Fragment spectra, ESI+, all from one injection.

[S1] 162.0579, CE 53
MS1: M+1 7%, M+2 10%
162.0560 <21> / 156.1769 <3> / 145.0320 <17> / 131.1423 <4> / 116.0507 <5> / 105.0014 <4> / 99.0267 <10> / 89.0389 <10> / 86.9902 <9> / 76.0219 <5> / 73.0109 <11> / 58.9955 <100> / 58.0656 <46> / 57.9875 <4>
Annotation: Ion C6H12NO2S+, likely [M+H]+ of C6H11NO2S; structure open. Likely class: Carboxylic acids and derivatives. Estimated probability 0.98. RT = 169 s.
Fragment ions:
  58.0656 C3H8N+
  58.9955 C2H3S+
  73.0109 C3H5S+
  76.0219 C2H6NS+
  86.9902 C3H3OS+
  99.0267 C5H7S+
  145.0320 C6H9O2S+
Structure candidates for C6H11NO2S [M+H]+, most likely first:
  CC1(C)NC(C(=O)O)CS1, p=29%
  2-ethyl-1,3-thiazolidine-4-carboxylic acid, CCC1NC(C(=O)O)CS1, p=24%
  6-methylthiomorpholine-3-carboxylic acid, CC1CNC(C(=O)O)CS1, p=4%
  something else, p=43%

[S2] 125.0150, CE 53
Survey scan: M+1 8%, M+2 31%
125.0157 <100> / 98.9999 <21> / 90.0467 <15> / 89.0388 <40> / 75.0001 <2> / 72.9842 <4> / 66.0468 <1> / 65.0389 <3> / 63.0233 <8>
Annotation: Composition C7H6Cl+; not identified further. Estimated probability 0.99. RT = 179 s.
Fragment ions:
  63.0233 C5H3+
  65.0389 C5H5+
  72.9842 C3H2Cl+
  75.0001 C3H4Cl+
  89.0388 C7H5+
  90.0467 C7H6+•
  98.9999 C5H4Cl+
  125.0157 precursor

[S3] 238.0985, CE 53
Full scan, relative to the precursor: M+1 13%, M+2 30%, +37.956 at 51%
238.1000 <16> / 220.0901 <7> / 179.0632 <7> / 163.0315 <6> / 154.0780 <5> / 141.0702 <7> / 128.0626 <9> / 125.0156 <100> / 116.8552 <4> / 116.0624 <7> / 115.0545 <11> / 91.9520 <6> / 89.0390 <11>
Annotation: Level 3: C13H16ClNO | [M+H]+ | Ketamine or isomer | CNC1(c2ccccc2Cl)CCCCC1=O. Compound class: Benzenoids > Benzene and substituted derivatives. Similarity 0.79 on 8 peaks. RT = 77 s.
Fragment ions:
  89.0390 C7H5+
  115.0545 C9H7+
  125.0156 C7H6Cl+
  141.0702 C11H9+
  163.0315 C10H8Cl+
  238.1000 precursor

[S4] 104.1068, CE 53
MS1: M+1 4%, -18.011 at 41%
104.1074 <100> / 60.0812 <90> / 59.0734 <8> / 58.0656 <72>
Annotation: Choline, C[N+](C)(C)CCO; C5H14NO, [M]+. No standard was run. Likely class: Organonitrogen compounds. Estimated probability 0.92. RT = 170 s.
Fragment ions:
  58.0656 C3H8N+ dimethyliminium
  60.0812 C3H10N+ protonated trimethylamine
  104.1074 precursor
Structure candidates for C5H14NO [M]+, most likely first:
  Choline, C[N+](C)(C)CCO, p=92%
  something else, p=8%

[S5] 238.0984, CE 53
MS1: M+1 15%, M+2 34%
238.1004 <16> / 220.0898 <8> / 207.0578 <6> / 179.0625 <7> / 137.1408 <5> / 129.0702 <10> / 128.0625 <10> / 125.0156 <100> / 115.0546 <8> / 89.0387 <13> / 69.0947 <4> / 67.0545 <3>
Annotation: C13H16ClNO, [M+H]+: Ketamine or an isomer (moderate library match). CNC1(c2ccccc2Cl)CCCCC1=O. Compound class: Benzenoids > Benzene and substituted derivatives. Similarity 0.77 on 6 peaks. RT = 127 s.
Fragment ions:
  67.0545 C5H7+
  89.0387 C7H5+
  115.0546 C9H7+
  125.0156 C7H6Cl+
  129.0702 C10H9+
  238.1004 precursor

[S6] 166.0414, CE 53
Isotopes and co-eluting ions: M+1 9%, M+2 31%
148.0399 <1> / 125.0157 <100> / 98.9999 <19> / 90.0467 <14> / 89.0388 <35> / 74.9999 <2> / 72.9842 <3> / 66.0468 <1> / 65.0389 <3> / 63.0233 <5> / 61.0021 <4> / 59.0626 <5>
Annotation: Composition C9H9ClN+; not identified further. Likely class: Benzene and substituted derivatives. Estimated probability 0.99. RT = 175 s.
Fragment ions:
  63.0233 C5H3+
  89.0388 C7H5+
  90.0467 C7H6+•
  98.9999 C5H4Cl+
  125.0157 C7H6Cl+

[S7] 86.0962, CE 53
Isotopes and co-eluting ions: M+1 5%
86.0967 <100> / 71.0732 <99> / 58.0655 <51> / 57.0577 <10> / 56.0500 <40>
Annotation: Composition C5H12N+; not identified further. Likely class: Organonitrogen compounds. Estimated probability 1.00. RT = 143 s.
Fragment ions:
  56.0500 C3H6N+
  58.0655 C3H8N+
  86.0967 precursor

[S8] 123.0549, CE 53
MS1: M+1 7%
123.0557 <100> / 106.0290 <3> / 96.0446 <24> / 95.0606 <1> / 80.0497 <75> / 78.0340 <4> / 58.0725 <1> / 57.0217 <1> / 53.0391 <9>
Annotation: [M+H]+ of Nicotinamide (C6H6N2O); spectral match. NC(=O)c1cccnc1 Stereochemistry is not determined. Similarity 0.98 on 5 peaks. RT = 97 s.
Fragment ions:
  53.0391 C4H5+
  78.0340 C5H4N+
  80.0497 C5H6N+
  96.0446 C5H6NO+
  106.0290 C6H4NO+
  123.0557 precursor

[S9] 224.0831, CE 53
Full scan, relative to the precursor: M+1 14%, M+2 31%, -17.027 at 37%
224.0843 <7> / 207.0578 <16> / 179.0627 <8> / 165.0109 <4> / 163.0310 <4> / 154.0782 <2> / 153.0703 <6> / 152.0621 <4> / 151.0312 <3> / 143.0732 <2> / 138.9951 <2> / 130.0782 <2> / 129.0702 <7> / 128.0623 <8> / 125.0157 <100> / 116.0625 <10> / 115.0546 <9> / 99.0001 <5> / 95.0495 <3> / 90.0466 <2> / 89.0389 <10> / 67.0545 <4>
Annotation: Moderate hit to Norketamine, c1(C2(N)CCCCC2=O)ccccc1Cl; C12H14ClNO as [M+H]+. The formula is firmer than the structure. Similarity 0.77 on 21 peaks. RT = 169 s.
Fragment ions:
  67.0545 C5H7+
  95.0495 C6H7O+
  115.0546 C9H7+
  125.0157 C7H6Cl+
  129.0702 C10H9+
  138.9951 C7H4ClO+
  151.0312 C9H8Cl+
  163.0310 C10H8Cl+
  165.0109 C9H6ClO+
  179.0627 C11H12Cl+
  207.0578 C12H12ClO+
  224.0843 precursor

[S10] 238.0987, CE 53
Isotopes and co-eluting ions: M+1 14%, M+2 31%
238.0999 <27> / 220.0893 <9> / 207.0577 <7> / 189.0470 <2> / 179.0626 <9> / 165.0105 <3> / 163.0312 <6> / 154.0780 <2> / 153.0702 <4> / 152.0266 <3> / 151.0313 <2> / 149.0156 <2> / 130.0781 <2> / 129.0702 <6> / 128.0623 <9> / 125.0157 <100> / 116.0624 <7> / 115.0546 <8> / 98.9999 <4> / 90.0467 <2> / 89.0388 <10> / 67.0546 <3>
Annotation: Ketamine, C13H16ClNO, [M+H]+, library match (level 2). SMILES CNC1(c2ccccc2Cl)CCCCC1=O Stereochemistry is not determined. (Benzenoids > Benzene and substituted derivatives). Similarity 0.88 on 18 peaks. RT = 172 s.
Fragment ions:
  67.0546 C5H7+
  89.0388 C7H5+
  98.9999 C5H4Cl+
  115.0546 C9H7+
  125.0157 C7H6Cl+ chlorobenzyl
  129.0702 C10H9+
  149.0156 C9H6Cl+
  151.0313 C9H8Cl+
  152.0266 C8H7ClN+
  163.0312 C10H8Cl+
  165.0105 C9H6ClO+
  238.0999 precursor

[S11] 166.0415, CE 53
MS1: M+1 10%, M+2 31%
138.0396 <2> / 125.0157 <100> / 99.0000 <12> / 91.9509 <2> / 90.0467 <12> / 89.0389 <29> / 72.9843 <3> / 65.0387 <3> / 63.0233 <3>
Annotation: Composition C9H9ClN+; not identified further. Likely class: Benzene and substituted derivatives. Estimated probability 0.99. RT = 153 s.
Fragment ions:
  89.0389 C7H5+
  90.0467 C7H6+•
  99.0000 C5H4Cl+
  125.0157 C7H6Cl+

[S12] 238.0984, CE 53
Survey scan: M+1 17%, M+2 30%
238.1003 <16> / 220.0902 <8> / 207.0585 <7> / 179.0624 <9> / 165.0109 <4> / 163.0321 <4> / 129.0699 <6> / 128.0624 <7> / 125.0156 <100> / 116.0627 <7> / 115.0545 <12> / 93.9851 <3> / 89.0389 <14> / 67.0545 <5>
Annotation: Level 3: C13H16ClNO | [M+H]+ | Ketamine or isomer | CNC1(c2ccccc2Cl)CCCCC1=O. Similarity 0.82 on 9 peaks. RT = 104 s.
Fragment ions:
  67.0545 C5H7+
  89.0389 C7H5+
  115.0545 C9H7+
  125.0156 C7H6Cl+
  129.0699 C10H9+
  163.0321 C10H8Cl+
  165.0109 C9H6ClO+
  238.1003 precursor

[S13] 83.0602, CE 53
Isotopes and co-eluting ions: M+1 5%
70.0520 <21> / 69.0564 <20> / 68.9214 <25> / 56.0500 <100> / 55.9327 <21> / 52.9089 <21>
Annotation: Ion C4H7N2+, likely [M+H]+ of C4H6N2; structure open. Estimated probability 0.94. RT = 139 s.
Fragment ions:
  56.0500 C3H6N+
Structure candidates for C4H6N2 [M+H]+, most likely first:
  Fomepizole, Cc1cn[nH]c1, p=46%
  1-Methylimidazole, Cn1ccnc1, p=12%
  4-methylimidazole, Cc1cnc[nH]1, p=6%
  something else, p=36%

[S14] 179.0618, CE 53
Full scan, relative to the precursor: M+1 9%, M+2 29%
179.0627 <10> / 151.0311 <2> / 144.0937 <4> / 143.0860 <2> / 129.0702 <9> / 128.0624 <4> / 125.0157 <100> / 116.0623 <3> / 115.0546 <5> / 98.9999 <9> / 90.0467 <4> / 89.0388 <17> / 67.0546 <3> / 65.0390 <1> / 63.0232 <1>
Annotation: Composition C11H12Cl+; not identified further. Likely class: Benzene and substituted derivatives. Estimated probability 0.99. RT = 179 s.
Fragment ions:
  89.0388 C7H5+
  98.9999 C5H4Cl+
  115.0546 C9H7+
  125.0157 C7H6Cl+
  129.0702 C10H9+
  179.0627 precursor

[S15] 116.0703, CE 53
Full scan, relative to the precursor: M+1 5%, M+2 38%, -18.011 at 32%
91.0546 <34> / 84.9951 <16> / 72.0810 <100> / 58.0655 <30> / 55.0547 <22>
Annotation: Composition C5H10NO2+; not identified further. Estimated probability 0.98. RT = 78 s.
Fragment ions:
  55.0547 C4H7+
  58.0655 C3H8N+
  72.0810 C4H10N+
Structure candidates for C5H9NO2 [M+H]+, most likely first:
  but-1-en-2-ylcarbamic acid, C=C(CC)NC(=O)O, p=12%
  4,4-dimethyl-1,3-oxazolidin-2-one, CC1(C)COC(=O)N1, p=8%
  something else, p=80%

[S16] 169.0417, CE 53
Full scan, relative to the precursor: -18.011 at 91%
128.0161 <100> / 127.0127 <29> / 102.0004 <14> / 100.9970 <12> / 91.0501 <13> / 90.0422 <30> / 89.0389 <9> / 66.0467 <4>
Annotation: Unassigned. RT = 130 s

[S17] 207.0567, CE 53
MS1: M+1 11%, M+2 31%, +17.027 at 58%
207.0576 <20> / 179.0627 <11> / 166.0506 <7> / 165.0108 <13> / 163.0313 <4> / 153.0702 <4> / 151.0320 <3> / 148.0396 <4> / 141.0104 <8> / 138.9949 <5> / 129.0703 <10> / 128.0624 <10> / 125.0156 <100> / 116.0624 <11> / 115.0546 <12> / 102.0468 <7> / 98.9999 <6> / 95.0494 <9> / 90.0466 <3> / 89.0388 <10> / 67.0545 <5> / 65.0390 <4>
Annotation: Composition C12H12ClO+; not identified further. Estimated probability 0.99. RT = 172 s.
Fragment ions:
  65.0390 C5H5+
  67.0545 C5H7+
  89.0388 C7H5+
  95.0494 C6H7O+
  98.9999 C5H4Cl+
  115.0546 C9H7+
  116.0624 C9H8+•
  125.0156 C7H6Cl+
  128.0624 C10H8+•
  129.0703 C10H9+
  138.9949 C7H4ClO+
  141.0104 C7H6ClO+
  153.0702 C12H9+
  165.0108 C9H6ClO+
  179.0627 C11H12Cl+
  207.0576 precursor
Structure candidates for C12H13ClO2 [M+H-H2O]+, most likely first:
  2-(2-chlorophenyl)-2-hydroxycyclohexan-1-one, O=C1CCCCC1(O)c1ccccc1Cl, p=15%
  something else, p=85%

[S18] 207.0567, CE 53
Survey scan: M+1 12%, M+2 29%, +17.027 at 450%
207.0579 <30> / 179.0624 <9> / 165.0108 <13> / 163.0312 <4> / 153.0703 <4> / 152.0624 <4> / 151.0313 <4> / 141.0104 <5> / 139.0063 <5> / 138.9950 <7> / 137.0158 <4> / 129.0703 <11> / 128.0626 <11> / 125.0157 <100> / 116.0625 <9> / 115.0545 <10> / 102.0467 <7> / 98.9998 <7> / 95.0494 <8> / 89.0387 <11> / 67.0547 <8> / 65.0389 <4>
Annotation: Composition C12H12ClO+; not identified further. Estimated probability 0.99. RT = 149 s.
Fragment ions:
  67.0547 C5H7+
  89.0387 C7H5+
  95.0494 C6H7O+
  98.9998 C5H4Cl+
  115.0545 C9H7+
  125.0157 C7H6Cl+
  128.0626 C10H8+•
  129.0703 C10H9+
  138.9950 C7H4ClO+
  141.0104 C7H6ClO+
  163.0312 C10H8Cl+
  165.0108 C9H6ClO+
  179.0624 C11H12Cl+
  207.0579 precursor
Structure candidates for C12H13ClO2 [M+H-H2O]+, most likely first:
  2-(2-chlorophenyl)-2-hydroxycyclohexan-1-one, O=C1CCCCC1(O)c1ccccc1Cl, p=15%
  something else, p=85%

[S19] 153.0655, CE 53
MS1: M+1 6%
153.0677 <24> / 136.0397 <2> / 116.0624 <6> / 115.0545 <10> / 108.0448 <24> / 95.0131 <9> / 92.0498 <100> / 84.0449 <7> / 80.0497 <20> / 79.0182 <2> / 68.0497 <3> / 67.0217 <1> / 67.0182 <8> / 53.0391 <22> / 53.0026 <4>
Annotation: [M+H]+ of C7H8N2O2; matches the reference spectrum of c1cn(C)cc(C(=N)O)c1=O. (Organoheterocyclic compounds / Pyridines and derivatives). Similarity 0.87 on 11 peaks. RT = 123 s.
Fragment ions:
  53.0026 C3HO+
  53.0391 C4H5+
  67.0182 C4H3O+
  68.0497 C4H6N+
  79.0182 C5H3O+
  80.0497 C5H6N+
  84.0449 C4H6NO+
  92.0498 C6H6N+
  95.0131 C5H3O2+
  108.0448 C6H6NO+
  136.0397 C7H6NO2+
  153.0677 precursor

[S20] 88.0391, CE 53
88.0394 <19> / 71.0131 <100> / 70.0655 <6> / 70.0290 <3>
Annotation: Composition C3H6NO2+; not identified further. Estimated probability 1.00. RT = 140 s.
Fragment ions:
  71.0131 C3H3O2+
  88.0394 precursor

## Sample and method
Organism: Rattus norvegicus
Instrument: Thermo Q Exactive Orbitrap
Dose: 15 mg/kg/day
Material: serum
Health: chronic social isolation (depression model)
Treatment: fluoxetine
Time: 3 weeks treatment
Sample: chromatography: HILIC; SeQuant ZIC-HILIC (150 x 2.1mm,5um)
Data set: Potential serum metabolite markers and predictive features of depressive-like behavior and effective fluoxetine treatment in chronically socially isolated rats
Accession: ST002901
